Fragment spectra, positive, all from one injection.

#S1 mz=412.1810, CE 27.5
m/z 57.0343, ab 30, annotation C3H5O+; m/z 61.0292, ab 19, annotation C2H5O2+; m/z 69.0342, ab 49, annotation C4H5O+;
m/z 73.0291, ab 91, annotation C3H5O2+; m/z 83.0497, ab 69, annotation C5H7O+; m/z 85.0289, ab 100, annotation C4H5O2+;
m/z 97.0288, ab 87, annotation C5H5O2+; m/z 101.0601, ab 64, annotation C5H9O2+; m/z 115.0392, ab 50, annotation C5H7O3+;
m/z 127.0390, ab 42, annotation C6H7O3+; m/z 133.0495, ab 60, annotation C5H9O4+; m/z 145.0495, ab 43, annotation C6H9O4+;
m/z 163.0598, ab 18, annotation C6H11O5+; m/z 215.0915, ab 19, annotation C10H15O5+ (C6H15NO6 lost)
Ion C16H30NO11+, likely [M+NH4]+ of C16H26O11; structure open.
Possible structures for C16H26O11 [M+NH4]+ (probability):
CC(C)=CC(=O)OC1OC(COC2OCC(O)C(O)C2O)C(O)C(O)C1O (in silico): 13%
CC=C(C)C(=O)OC1OC(COC2OCC(O)C(O)C2O)C(O)C(O)C1O (in silico): 3%
other: 84%

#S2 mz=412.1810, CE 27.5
m/z 57.0343, ab 30, annotation C3H5O+; m/z 61.0292, ab 19, annotation C2H5O2+; m/z 69.0342, ab 49, annotation C4H5O+;
m/z 73.0291, ab 91, annotation C3H5O2+; m/z 83.0497, ab 69, annotation C5H7O+; m/z 85.0289, ab 100, annotation C4H5O2+;
m/z 97.0288, ab 87, annotation C5H5O2+; m/z 101.0601, ab 64, annotation C5H9O2+; m/z 115.0392, ab 50, annotation C5H7O3+;
m/z 127.0390, ab 42, annotation C6H7O3+; m/z 133.0495, ab 60, annotation C5H9O4+; m/z 145.0495, ab 43, annotation C6H9O4+;
m/z 163.0598, ab 18, annotation C6H11O5+; m/z 215.0915, ab 19, annotation C10H15O5+ (C6H15NO6 lost)
Ion C16H30NO11+, likely [M+NH4]+ of C16H26O11; structure open. Likely class: Fatty Acyls.
Possible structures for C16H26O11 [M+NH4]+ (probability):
CC(C)=CC(=O)OC1OC(COC2OCC(O)C(O)C2O)C(O)C(O)C1O (in silico): 13%
CC=C(C)C(=O)OC1OC(COC2OCC(O)C(O)C2O)C(O)C(O)C1O (in silico): 3%
other: 84%

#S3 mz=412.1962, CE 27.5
m/z 69.0706, ab 23, annotation C5H9+; m/z 85.0289, ab 12, annotation C4H5O2+; m/z 103.0545, ab 6, annotation C8H7+;
m/z 131.0490, ab 12, annotation C9H7O+; m/z 147.0438, ab 12, annotation C9H7O2+; m/z 149.0595, ab 5, annotation C9H9O2+;
m/z 157.0642, ab 6, annotation C11H9O+; m/z 159.0439, ab 28, annotation C10H7O2+; m/z 173.0599, ab 5, annotation C11H9O2+;
m/z 177.0544, ab 100, annotation C10H9O3+; m/z 197.0958, ab 10, annotation C14H13O+; m/z 215.1064, ab 69, annotation C14H15O2+ (C6H15NO6 lost);
m/z 216.1100, ab 5; m/z 233.1169, ab 34, annotation C14H17O3+ (C6H13NO5 lost)
Ion C20H30NO8+, likely [M+NH4]+ of C20H26O8; structure open.
Possible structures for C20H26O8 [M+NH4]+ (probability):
CC(C)=CCc1cc(C=CC(=O)O)ccc1OC1OC(CO)C(O)C(O)C1O (in silico): 16%
other: 84%

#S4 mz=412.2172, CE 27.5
m/z 55.0187, ab 8, annotation C3H3O+; m/z 57.0343, ab 16, annotation C3H5O+; m/z 61.0292, ab 14, annotation C2H5O2+;
m/z 69.0342, ab 35, annotation C4H5O+; m/z 71.0499, ab 6, annotation C4H7O+; m/z 73.0291, ab 79, annotation C3H5O2+;
m/z 85.0289, ab 100, annotation C4H5O2+; m/z 97.0288, ab 50, annotation C5H5O2+; m/z 115.0391, ab 28, annotation C5H7O3+;
m/z 127.0389, ab 31, annotation C6H7O3+; m/z 133.0495, ab 33, annotation C5H9O4+; m/z 145.0494, ab 43, annotation C6H9O4+;
m/z 163.0599, ab 16, annotation C6H11O5+; m/z 241.0704, ab 7
3-Hexenylvicianoside, C17H30O10, [M+NH4]+, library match (level 2). SMILES CCC=CCCOC1OC(COC2OCC(O)C(O)C2O)C(O)C(O)C1O Isomers are not excluded.

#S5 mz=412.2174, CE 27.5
m/z 57.0344, ab 17, annotation C3H5O+; m/z 61.0291, ab 12, annotation C2H5O2+; m/z 69.0342, ab 33, annotation C4H5O+;
m/z 73.0291, ab 63, annotation C3H5O2+; m/z 85.0290, ab 100, annotation C4H5O2+; m/z 91.0397, ab 5, annotation C3H7O3+;
m/z 97.0288, ab 52, annotation C5H5O2+; m/z 109.0283, ab 8, annotation C6H5O2+; m/z 115.0391, ab 25, annotation C5H7O3+;
m/z 127.0390, ab 30, annotation C6H7O3+; m/z 133.0494, ab 33, annotation C5H9O4+; m/z 145.0497, ab 49, annotation C6H9O4+;
m/z 163.0603, ab 27, annotation C6H11O5+; m/z 259.0809, ab 6
[M+NH4]+ of C17H30O10. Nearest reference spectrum 3-Hexenylvicianoside, CCC=CCCOC1OC(COC2OCC(O)C(O)C2O)C(O)C(O)C1O; the fit is partial, so an isomer is as likely.

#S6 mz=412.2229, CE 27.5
m/z 55.0550, ab 5; m/z 72.0814, ab 47, annotation C4H10N+; m/z 103.0546, ab 3, annotation C8H7+;
m/z 120.0808, ab 100, annotation C8H10N+; m/z 121.0842, ab 3; m/z 166.0862, ab 4, annotation C9H12NO2+;
m/z 219.1488, ab 32, annotation C13H19N2O+ (C10H11NO3 lost); m/z 247.1437, ab 10; m/z 313.1537, ab 7, annotation C18H21N2O3+ (C5H9NO lost)
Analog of Valylphenylalanine (CC(C)C(N)C(=O)NC(Cc1ccccc1)C(=O)O); mass difference +147.0684, +C9H9NO. So [M+H]+ of C23H29N3O4. Suggests a phenylalanine residue added. The scaffold is a hypothesis.

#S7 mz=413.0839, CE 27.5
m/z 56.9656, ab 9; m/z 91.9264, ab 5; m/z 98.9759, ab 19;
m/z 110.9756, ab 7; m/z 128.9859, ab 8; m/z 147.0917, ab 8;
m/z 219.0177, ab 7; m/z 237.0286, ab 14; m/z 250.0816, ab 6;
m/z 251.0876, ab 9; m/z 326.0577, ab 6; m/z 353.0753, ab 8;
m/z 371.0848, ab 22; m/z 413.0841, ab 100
No annotation.

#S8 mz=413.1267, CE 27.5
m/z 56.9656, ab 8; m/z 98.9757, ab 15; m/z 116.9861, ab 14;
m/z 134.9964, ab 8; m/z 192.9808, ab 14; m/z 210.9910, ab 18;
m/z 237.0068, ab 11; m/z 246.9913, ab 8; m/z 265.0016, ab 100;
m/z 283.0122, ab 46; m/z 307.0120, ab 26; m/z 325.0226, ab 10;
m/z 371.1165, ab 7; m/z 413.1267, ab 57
Unassigned.

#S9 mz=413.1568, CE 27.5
m/z 79.0551, ab 1; m/z 81.0705, ab 1, annotation C6H9+; m/z 91.0546, ab 1;
m/z 93.0703, ab 1, annotation C7H9+; m/z 95.0860, ab 1; m/z 105.0702, ab 1, annotation C8H9+;
m/z 107.0860, ab 1; m/z 135.0800, ab 1; m/z 137.0598, ab 1, annotation C8H9O2+;
m/z 163.0756, ab 1, annotation C10H11O2+; m/z 187.0362, ab 1, annotation C9H8NaO3+; m/z 202.0598, ab 14, annotation C10H11NaO3+•;
m/z 203.0673, ab 1, annotation C10H12NaO3+; m/z 413.1568, ab 100, annotation precursor
Ion C21H26NaO7+, likely [M+Na]+ of C21H26O7; structure open.

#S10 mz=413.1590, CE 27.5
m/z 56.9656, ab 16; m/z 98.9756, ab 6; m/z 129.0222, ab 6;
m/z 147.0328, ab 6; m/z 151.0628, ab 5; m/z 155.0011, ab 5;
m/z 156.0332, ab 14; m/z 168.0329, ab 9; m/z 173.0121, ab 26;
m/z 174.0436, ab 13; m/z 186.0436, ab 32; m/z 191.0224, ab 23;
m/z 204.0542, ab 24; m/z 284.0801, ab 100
Unassigned.

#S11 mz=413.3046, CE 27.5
m/z 55.0550, ab 15, annotation C4H7+; m/z 67.0550, ab 8, annotation C5H7+; m/z 69.0706, ab 100, annotation C5H9+;
m/z 81.0705, ab 23, annotation C6H9+; m/z 93.0704, ab 13, annotation C7H9+; m/z 95.0859, ab 13, annotation C7H11+;
m/z 97.0653, ab 7, annotation C6H9O+; m/z 105.0698, ab 9, annotation C8H9+; m/z 111.1170, ab 29, annotation C8H15+;
m/z 121.1012, ab 14, annotation C9H13+; m/z 137.0595, ab 23, annotation C8H9O2+; m/z 139.1116, ab 30, annotation C9H15O+;
m/z 257.1902, ab 9, annotation C18H25O+ (C9H16O2 lost); m/z 413.3039, ab 13, annotation precursor
The ion is C27H41O3+.

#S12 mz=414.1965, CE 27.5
m/z 55.0187, ab 9, annotation C3H3O+; m/z 57.0343, ab 22, annotation C3H5O+; m/z 61.0292, ab 15, annotation C2H5O2+;
m/z 69.0342, ab 28, annotation C4H5O+; m/z 73.0291, ab 100, annotation C3H5O2+; m/z 85.0290, ab 78, annotation C4H5O2+;
m/z 97.0288, ab 59, annotation C5H5O2+; m/z 115.0392, ab 38, annotation C5H7O3+; m/z 127.0390, ab 25, annotation C6H7O3+;
m/z 133.0495, ab 46, annotation C5H9O4+; m/z 144.0652, ab 6; m/z 145.0494, ab 42, annotation C6H9O4+;
m/z 163.0598, ab 16, annotation C6H11O5+; m/z 241.0701, ab 7
Ion C16H32NO11+, likely [M+NH4]+ of C16H28O11; structure open.
Possible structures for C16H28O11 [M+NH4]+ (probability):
CC(C)CC(=O)OC1OC(COC2OCC(O)C(O)C2O)C(O)C(O)C1O (in silico): 13%
CCC(C)C(=O)OC1OC(COC2OCC(O)C(O)C2O)C(O)C(O)C1O: 6%
other: 81%

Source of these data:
Organism listed for the study: Clematis chinensis
MS platform: Q Exactive
Project: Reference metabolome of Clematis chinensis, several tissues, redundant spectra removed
